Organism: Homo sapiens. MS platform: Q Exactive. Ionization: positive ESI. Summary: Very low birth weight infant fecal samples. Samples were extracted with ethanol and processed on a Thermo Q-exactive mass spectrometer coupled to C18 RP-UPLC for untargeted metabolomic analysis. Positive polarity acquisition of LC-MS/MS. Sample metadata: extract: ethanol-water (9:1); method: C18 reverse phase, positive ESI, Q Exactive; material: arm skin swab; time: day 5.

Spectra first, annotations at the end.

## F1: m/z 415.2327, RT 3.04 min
- + (below 10%): 69.034 [C4H5O+] 69.070 [C5H9+] 79.054 [C6H7+] 81.070 [C6H9+] 93.070 [C7H9+] 98.105 126.099 135.080 [C9H11O+] 143.107 [C8H15O2+] 153.091 [C9H13O2+] 190.115 397.222 [C21H33O7+ (H2O lost)]
- ++ (10-30%): 55.055 [C4H7+] 67.055 [C5H7+] 83.086 [C6H11+] 107.086 [C8H11+] 171.102 [C9H15O3+]
- +++ (above 30% of base peak): 97.101 [C7H13+] 125.096 [C8H13O+] 189.112 [C9H17O4+] 227.128 [C12H19O4+] 415.233 [C21H35O8+ (precursor)]
## F2: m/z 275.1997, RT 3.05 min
- ++ (10-30%): 55.055 [C4H7+] 67.055 [C5H7+] 69.070 [C5H9+] 81.070 [C6H9+] 83.086 [C6H11+] 93.070 [C7H9+] 97.065 [C6H9O+] 99.044 [C5H7O2+] 99.080 [C6H11O+] 105.070 [C8H9+] 107.086 [C8H11+] 109.101 [C8H13+] 119.086 [C9H11+] 125.096 [C8H13O+] 131.086 [C10H11+] 133.101 [C10H13+] 143.070 145.101 [C11H13+] 147.117 [C11H15+] 257.191 [C18H25O+ (H2O lost)]
- +++ (above 30% of base peak): 95.086 [C7H11+] 275.200 [C18H27O2+ (precursor)]
## F3: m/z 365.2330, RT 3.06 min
- ++ (10-30%): 67.055 [C5H7+] 79.054 [C6H7+] 93.070 [C7H9+] 95.086 [C7H11+] 97.101 [C7H13+] 105.070 [C8H9+] 107.086 [C8H11+] 109.101 [C8H13+] 117.070 [C9H9+] 135.080 [C9H11O+] 143.086 [C11H11+] 274.188 347.222 [C21H31O4+ (H2O lost)]
- +++ (above 30% of base peak): 81.070 [C6H9+] 91.054 [C7H7+] 119.086 [C9H11+] 125.096 [C8H13O+] 131.086 [C10H11+] 145.101 [C11H13+] 147.080 [C10H11O+] 273.185 [C18H25O2+ (C3H8O3 lost)] 365.232 [C21H33O5+ (precursor)]
## F4: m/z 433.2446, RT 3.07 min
- + (below 10%): 67.055 [C5H7+] 81.070 [C6H9+] 126.099 135.080 [C9H11O+] 153.091 [C9H13O2+] 175.112 [C12H15O+] 190.115 246.142 416.236
- ++ (10-30%): 55.055 [C4H7+] 83.086 [C6H11+] 107.086 [C8H11+] 171.102 [C9H15O3+] 228.131 235.133 [C14H19O3+] 397.222 [C21H33O7+ (2 H2O lost)] 415.233 [C21H35O8+ (H2O lost)]
- +++ (above 30% of base peak): 97.101 [C7H13+] 125.096 [C8H13O+] 189.112 [C9H17O4+] 227.128 [C12H19O4+] 245.138 [C12H21O5+]
## F5: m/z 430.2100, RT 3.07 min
- + (below 10%): 81.070 [C6H9+] 93.070 [C7H9+] 95.086 [C7H11+] 99.044 [C5H7O2+] 105.033 [C7H5O+] 107.086 [C8H11+] 109.101 [C8H13+] 113.060 [C6H9O2+] 123.080 125.096 [C8H13O+] 127.112 [C8H15O+] 203.091 [C9H15O5+] 209.117 [C12H17O3+] 225.112 [C12H17O4+] 247.117 [C11H19O6+] 307.117 377.232
- ++ (10-30%): 89.060 [C4H9O2+] 115.039 [C5H7O3+] 150.063 193.086 [C11H13O3+]
- +++ (above 30% of base peak): 149.060 [C9H9O2+]
## F6: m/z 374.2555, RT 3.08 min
- +++ (above 30% of base peak): 81.070 [C6H9+] 93.070 [C7H9+] 95.086 [C7H11+] 97.101 [C7H13+] 99.044 [C5H7O2+] 107.086 [C8H11+] 109.101 [C8H13+] 113.060 [C6H9O2+] 121.101 123.080 125.096 [C8H13O+] 133.101 [C10H13+] 141.091 [C8H13O2+] 149.096 [C10H13O+] 151.075 [C9H11O2+] 151.112 [C10H15O+] 169.086 [C9H13O3+] 189.112 [C9H17O4+] 275.200 [C18H27O2+ (CH9NO4 lost)] 303.194 [C19H27O3+ (H9NO3 lost)] 321.206 [C19H29O4+ (2 H2O + NH3 lost)] 339.218 [C19H31O5+ (H2O + NH3 lost)]
## F7: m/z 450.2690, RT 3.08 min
- + (below 10%): 55.055 [C4H7+] 67.055 [C5H7+] 81.070 83.086 [C6H11+] 107.086 [C8H11+] 126.099 135.080 [C9H11O+] 143.107 153.091 [C9H13O2+] 190.115 246.142 398.225
- ++ (10-30%): 171.102 [C9H15O3+] 228.131 397.222 [C21H33O7+ (2 H2O + NH3 lost)] 416.236
- +++ (above 30% of base peak): 97.101 [C7H13+] 125.096 [C8H13O+] 189.112 [C9H17O4+] 227.128 [C12H19O4+] 245.138 [C12H21O5+] 415.233 [C21H35O8+ (H2O + NH3 lost)]
## F8: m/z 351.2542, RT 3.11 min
- +++ (above 30% of base peak): 57.070 [C4H9+] 67.055 [C5H7+] 79.054 [C6H7+] 81.070 [C6H9+] 85.065 93.070 [C7H9+] 95.086 [C7H11+] 99.080 [C6H11O+] 105.070 [C8H9+] 107.086 [C8H11+] 109.101 [C8H13+] 119.086 [C9H11+] 121.101 125.096 [C8H13O+] 133.101 [C10H13+] 135.117 [C10H15+] 137.096 [C9H13O+] 147.117 [C11H15+] 161.132 [C12H17+] 259.206 277.216 [C18H29O2+ (C3H6O2 lost)] 351.252 [C21H35O4+ (precursor)]
## F9: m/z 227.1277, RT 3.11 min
- + (below 10%): 127.112 [C8H15O+] 133.101 [C10H13+ (C2H6O4 lost)]
- ++ (10-30%): 55.055 [C4H7+] 67.055 [C5H7+] 71.049 [C4H7O+] 81.070 [C6H9+] 83.086 [C6H11+] 93.070 [C7H9+] 95.086 [C7H11+] 99.044 [C5H7O2+] 107.086 [C8H11+] 109.101 [C8H13+] 123.080 151.112 [C10H15O+ (C2H4O3 lost)] 185.101 189.112 [C9H17O4+ (C3H2 lost)] 191.143 209.117 [C12H17O3+ (H2O lost)] 209.153
- +++ (above 30% of base peak): 97.101 [C7H13+] 125.096 [C8H13O+] 227.128 [C12H19O4+ (precursor)]
## F10: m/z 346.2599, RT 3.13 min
- ++ (10-30%): 67.055 [C5H7+] 71.086 [C5H11+] 81.034 [C5H5O+] 81.070 [C6H9+] 83.086 [C6H11+] 93.070 [C7H9+] 95.086 [C7H11+] 97.101 [C7H13+] 99.080 [C6H11O+] 109.101 [C8H13+] 125.096 [C8H13O+] 155.107 [C9H15O2+] 163.112 [C11H15O+] 173.117 [C9H17O3+] 275.200 [C18H27O2+ (H9NO3 lost)] 294.214
- +++ (above 30% of base peak): 139.112 [C9H15O+] 157.122 [C9H17O2+] 193.122 211.133 293.211 [C18H29O3+ (2 H2O + NH3 lost)] 311.221 [C18H31O4+ (H2O + NH3 lost)]
## F11: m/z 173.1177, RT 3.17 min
- + (below 10%): 55.055 57.034 59.050 [C3H7O+] 68.058 71.049 81.070 [C6H9+ (C3H8O3 lost)] 83.086 [C6H11+ (C3H6O3 lost)] 85.065 91.054 93.070 95.086 [C7H11+ (C2H6O3 lost)] 110.105 111.080 119.086 [C9H11+ (3 H2O lost)] 137.096 150.014 155.107 [C9H15O2+ (H2O lost)]
- ++ (10-30%): 173.118 [C9H17O3+ (precursor)]
- +++ (above 30% of base peak): 67.055 [C5H7+] 109.101 [C8H13+ (CH2O2 + H2O lost)]
## F12: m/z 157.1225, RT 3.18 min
- + (below 10%): 57.034 [C3H5O+] 69.034 [C4H5O+ (C5H12O lost)] 83.086 [C6H11+ (C3H6O2 lost)] 99.080 [C6H11O+ (C3H6O lost)] 111.081 [C7H11O+ (C2H6O lost)] 140.115
- ++ (10-30%): 57.070 [C4H9+] 67.055 [C5H7+ (C4H10O2 lost)] 71.086 [C5H11+ (C4H6O2 lost)] 79.054 [C6H7+ (C3H10O2 lost)] 81.070 [C6H9+ (C3H8O2 lost)] 95.086 [C7H11+ (C2H6O2 lost)] 102.091 121.101
- +++ (above 30% of base peak): 55.055 [C4H7+] 69.070 [C5H9+ (C4H8O2 lost)] 83.049 [C5H7O+ (C4H10O lost)] 93.070 [C7H9+ (C2H8O2 lost)] 97.065 [C6H9O+ (C3H8O lost)] 97.101 [C7H13+ (C2H4O2 lost)] 139.112 [C9H15O+ (H2O lost)] 157.122 [C9H17O2+ (precursor)]
## F13: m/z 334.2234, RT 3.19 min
- + (below 10%): 67.055 [C5H7+] 69.070 [C5H9+] 81.070 [C6H9+] 93.070 [C7H9+] 95.086 [C7H11+] 107.086 [C8H11+] 109.101 [C8H13+] 139.075 [C8H11O2+] 149.060 [C9H9O2+] 171.102 [C9H15O3+] 176.100
- ++ (10-30%): 55.055 [C4H7+] 97.101 [C7H13+] 143.107 [C8H15O2+] 157.086 [C8H13O3+] 299.184 [C16H27O5+ (H2O + NH3 lost)]
- +++ (above 30% of base peak): 83.086 [C6H11+] 111.081 [C7H11O+] 125.096 [C8H13O+] 129.091 [C7H13O2+] 175.097 [C8H15O4+] 189.112 [C9H17O4+]
## F14: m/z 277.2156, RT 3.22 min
- + (below 10%): 55.055 [C4H7+] 83.086 [C6H11+] 145.101 [C11H13+] 161.133 [C12H17+] 259.205 [C18H27O+ (H2O lost)]
- ++ (10-30%): 67.055 [C5H7+] 69.070 [C5H9+] 79.055 [C6H7+] 91.054 [C7H7+] 105.070 [C8H9+] 109.101 [C8H13+] 119.086 [C9H11+] 133.101 [C10H13+] 147.117 [C11H15+]
- +++ (above 30% of base peak): 81.070 [C6H9+] 93.070 [C7H9+] 95.086 [C7H11+] 107.086 [C8H11+] 121.101 135.117 [C10H15+] 149.133 [C11H17+] 277.216 [C18H29O2+ (precursor)]
## F15: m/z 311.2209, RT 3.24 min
- ++ (10-30%): 81.070 [C6H9+] 119.086 [C9H11+] 121.101 127.112 [C8H15O+] 151.112 [C10H15O+] 155.107 [C9H15O2+] 161.096 [C11H13O+]
- +++ (above 30% of base peak): 67.055 [C5H7+] 71.086 [C5H11+] 93.070 [C7H9+] 95.086 [C7H11+] 99.080 [C6H11O+] 107.086 [C8H11+] 109.101 [C8H13+] 133.101 [C10H13+] 141.091 [C8H13O2+] 149.096 [C10H13O+] 159.117 [C12H15+] 177.127 [C12H17O+] 179.107 [C11H15O2+] 275.200 [C18H27O2+ (2 H2O lost)] 293.211 [C18H29O3+ (H2O lost)]
## F16: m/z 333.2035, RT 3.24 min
- + (below 10%): 67.055 [C5H7+] 69.070 [C5H9+] 71.086 [C5H11+] 81.070 [C6H9+] 83.086 [C6H11+] 93.070 [C7H9+] 97.101 [C7H13+] 99.081 [C6H11O+] 107.086 [C8H11+] 109.101 [C8H13+] 121.101 123.081 125.096 [C8H13O+] 135.080 [C9H11O+] 139.075 [C8H11O2+] 150.063 279.195 279.231
- ++ (10-30%): 95.086 [C7H11+] 153.091 [C9H13O2+]
- +++ (above 30% of base peak): 149.060 [C9H9O2+] 333.204 [C18H30NaO4+ (precursor)]
## F17: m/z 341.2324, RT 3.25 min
- ++ (10-30%): 69.070 [C5H9+] 97.065 [C6H9O+] 105.034 [C7H5O+] 109.065 [C7H9O+] 119.086 [C9H11+] 123.080 125.096 [C8H13O+] 137.060 [C8H9O2+] 139.112 [C9H15O+] 289.180 [C18H25O3+ (CH8O2 lost)]
- +++ (above 30% of base peak): 67.055 [C5H7+] 81.070 [C6H9+] 93.070 [C7H9+] 95.086 [C7H11+] 107.086 [C8H11+] 109.101 [C8H13+] 121.101 137.096 [C9H13O+] 149.060 [C9H9O2+] 153.091 [C9H13O2+] 277.216 [C18H29O2+ (CH2O2 + H2O lost)] 305.175
## F18: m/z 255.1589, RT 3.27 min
- + (below 10%): 71.086 [C5H11+] 81.070 [C6H9+] 93.070 [C7H9+] 99.081 [C6H11O+] 107.086 [C8H11+] 111.081 [C7H11O+] 121.101 125.096 [C8H13O+] 135.117 [C10H15+] 137.096 [C9H13O+] 159.021 167.143 [C11H19O+ (C3H4O3 lost)] 237.149 [C14H21O3+ (H2O lost)]
- ++ (10-30%): 57.070 [C4H9+] 95.086 [C7H11+] 109.101 [C8H13+] 139.075 [C8H11O2+] 149.133 [C11H17+] 151.148 [C11H19+] 196.142 255.159 [C14H23O4+ (precursor)]
- +++ (above 30% of base peak): 195.138 [C12H19O2+ (C2H4O2 lost)]
## F19: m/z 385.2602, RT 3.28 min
- +++ (above 30% of base peak): 67.055 [C5H7+] 71.086 [C5H11+] 81.070 [C6H9+] 83.086 [C6H11+] 93.070 [C7H9+] 95.086 [C7H11+] 97.101 [C7H13+] 99.080 [C6H11O+] 107.086 [C8H11+] 109.101 [C8H13+] 111.081 [C7H11O+] 121.101 123.081 125.096 [C8H13O+] 133.101 [C10H13+] 137.096 [C9H13O+] 149.096 [C10H13O+] 151.112 [C10H15O+] 155.107 [C9H15O2+] 275.200 [C18H27O2+] 293.211 [C18H29O3+ (C3H8O3 lost)] 385.260 [C21H37O6+ (precursor)]
## F20: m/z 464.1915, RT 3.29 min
- + (below 10%): 125.096 150.027 150.063 194.089 229.143 237.076
- ++ (10-30%): 89.060 [C4H9O2+] 105.034 [C7H5O+] 193.086 [C11H13O3+]
- +++ (above 30% of base peak): 149.024 [C8H5O3+] 149.060 [C9H9O2+]
## F21: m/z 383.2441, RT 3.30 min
- +++ (above 30% of base peak): 81.070 [C6H9+] 93.070 [C7H9+] 95.086 [C7H11+] 97.101 [C7H13+] 99.044 [C5H7O2+] 99.081 [C6H11O+] 107.086 [C8H11+] 109.065 [C7H9O+] 109.101 [C8H13+] 111.081 [C7H11O+] 119.086 [C9H11+] 121.101 123.080 125.096 [C8H13O+] 133.101 [C10H13+] 137.096 [C9H13O+] 149.096 [C10H13O+] 193.123 [C12H17O2+] 197.154 [C12H21O2+] 291.195 [C18H27O3+ (C3H8O3 lost)] 365.233 [C21H33O5+ (H2O lost)] 383.242 [C21H35O6+ (precursor)]
## F22: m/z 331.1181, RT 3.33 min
- + (below 10%): 67.055 [C5H7+] 83.086 [C6H11+] 93.070 [C7H9+] 139.112 166.058 185.117
- ++ (10-30%): 81.070 [C6H9+] 85.101 [C6H13+] 95.086 [C7H11+] 97.101 [C7H13+] 105.034 [C7H5O+] 107.086 [C8H11+] 113.096 [C7H13O+] 121.101 125.096 [C8H13O+] 143.107 189.112 277.216 295.226
- +++ (above 30% of base peak): 121.028 [C7H5O2+] 149.060 [C9H9O2+] 165.055 [C9H9O3+]
## F23: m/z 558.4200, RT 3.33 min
- + (below 10%): 57.034 [C3H5O+] 71.049 [C4H7O+] 81.070 [C6H9+] 93.070 [C7H9+] 95.086 [C7H11+] 99.044 [C5H7O2+] 107.086 [C8H11+] 109.065 [C7H9O+] 109.101 [C8H13+] 121.101 123.080 127.112 [C8H15O+] 133.101 [C10H13+] 153.091 [C9H13O2+] 155.107 [C9H15O2+] 209.154 [C13H21O2+] 447.347
- ++ (10-30%): 125.096 [C8H13O+] 143.107 [C8H15O2+] 175.133 [C9H19O3+]
- +++ (above 30% of base peak): 59.050 [C3H7O+] 117.091 [C6H13O2+]
## F24: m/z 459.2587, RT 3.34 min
- + (below 10%): 91.054 [C7H7+] 123.081
- ++ (10-30%): 67.055 [C5H7+] 81.070 [C6H9+] 93.070 [C7H9+] 95.086 [C7H11+] 97.101 [C7H13+] 99.044 [C5H7O2+] 107.086 [C8H11+] 109.101 [C8H13+] 149.060 [C9H9O2+] 189.112 [C9H17O4+] 245.138 [C12H21O5+] 254.147 271.154 [C14H23O5+] 423.236 [C23H35O7+ (2 H2O lost)] 441.248 [C23H37O8+ (H2O lost)]
- +++ (above 30% of base peak): 125.096 [C8H13O+] 133.101 [C10H13+] 151.112 [C10H15O+] 227.128 [C12H19O4+] 253.143 [C14H21O4+]
## F25: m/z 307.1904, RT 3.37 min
- + (below 10%): 81.070 [C6H9+] 95.086 [C7H11+] 261.185 [C17H25O2+ (CH2O2 lost)]
- ++ (10-30%): 57.070 [C4H9+] 67.055 [C5H7+] 79.054 [C6H7+] 85.065 [C5H9O+] 93.070 [C7H9+] 97.065 [C6H9O+] 107.086 [C8H11+] 109.101 [C8H13+] 125.096 [C8H13O+] 135.081 [C9H11O+] 163.112 [C11H15O+] 171.102 [C9H15O3+] 191.107 [C12H15O2+] 206.126 290.183 307.189 [C18H27O4+ (precursor)]
- +++ (above 30% of base peak): 163.076 [C10H11O2+] 205.123 [C13H17O2+] 289.180 [C18H25O3+ (H2O lost)]

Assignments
F1 (415.2327): The ion is C21H35O8+.
F2 (275.1997): The ion is C18H27O2+. Class: Fatty Acyls.
F3 (365.2330): The ion is C21H33O5+.
F4 (433.2446): Tentative composition C21H37O9+.
F5 (430.2100): Ion C20H32NO9+, likely [M+NH4]+ of C20H28O9; structure open. Class: Benzene and substituted derivatives.
Candidates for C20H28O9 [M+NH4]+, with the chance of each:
- 0.13 O=C(CCCC(=O)OCCOCCOC(=O)c1ccccc1)OCCOCCO (in silico)
- 0.87 something else
F6 (374.2555): Ion C19H36NO6+, likely [M+NH4]+ of C19H32O6; structure open.
F7 (450.2690): Tentative composition C21H40NO9+.
F8 (351.2542): Level 3: related to FA 18:3;O, with +C3H4O (+56.0262 Da). Ion C21H35O4+, neutral C21H34O4. The scaffold is a hypothesis.
F9 (227.1277): The ion is C12H19O4+. May be an in-source fragment. (p = 0.99)
F10 (346.2599): Ion C18H36NO5+, likely [M+NH4]+ of C18H32O5; structure open.
F11 (173.1177): The ion is C9H17O3+.
F12 (157.1225): The ion is C9H17O2+. (p = 1.00)
F13 (334.2234): Ion C16H32NO6+, likely [M+NH4]+ of C16H28O6; structure open.
F14 (277.2156): The ion is C18H29O2+.
F15 (311.2209): The ion is C18H31O4+.
F16 (333.2035): The ion is C18H30NaO4+. This ion alone may not settle the call.
F17 (341.2324): Ion C19H33O5+, likely [M+H]+ of C19H32O5; structure open. (p = 0.76)
F18 (255.1589): The ion is C14H23O4+.
F19 (385.2602): The ion is C21H37O6+. This ion alone may not settle the call. (p = 0.96)
F20 (464.1915): Ion C23H30NO9+, likely [M+NH4]+ of C23H26O9; structure open.
Candidates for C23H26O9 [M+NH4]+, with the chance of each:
- 0.23 O=C(OCCOCCOC(=O)c1ccccc1C(=O)OCCOCCO)c1ccccc1 (in silico)
- 0.77 something else
F21 (383.2441): Tentative composition C21H35O6+.
F22 (331.1181): Ion C18H19O6+, likely [M+H]+ of C18H18O6; structure open. Class: Benzene and substituted derivatives.
Candidates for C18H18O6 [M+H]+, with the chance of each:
- 0.15 O=C(OCCOCCOC(=O)c1ccc(O)cc1)c1ccccc1 (in silico)
- 0.03 O=C(OCCOCCOC(=O)c1ccccc1O)c1ccccc1 (in silico)
- 0.82 something else
F23 (558.4200): C27H56O10, seen as [M+NH4]+; assigned to PPG (9), CC(O)COC(C)COC(C)COC(C)COC(C)COC(C)COC(C)COC(C)COC(C)CO. Class: Organooxygen compounds.
Candidates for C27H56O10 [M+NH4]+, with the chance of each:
- 0.91 PPG (9), CC(O)COC(C)COC(C)COC(C)COC(C)COC(C)COC(C)COC(C)COC(C)CO
- 0.09 something else
F24 (459.2587): The ion is C23H39O9+. (p = 0.96)
F25 (307.1904): The ion is C18H27O4+. (p = 1.00)
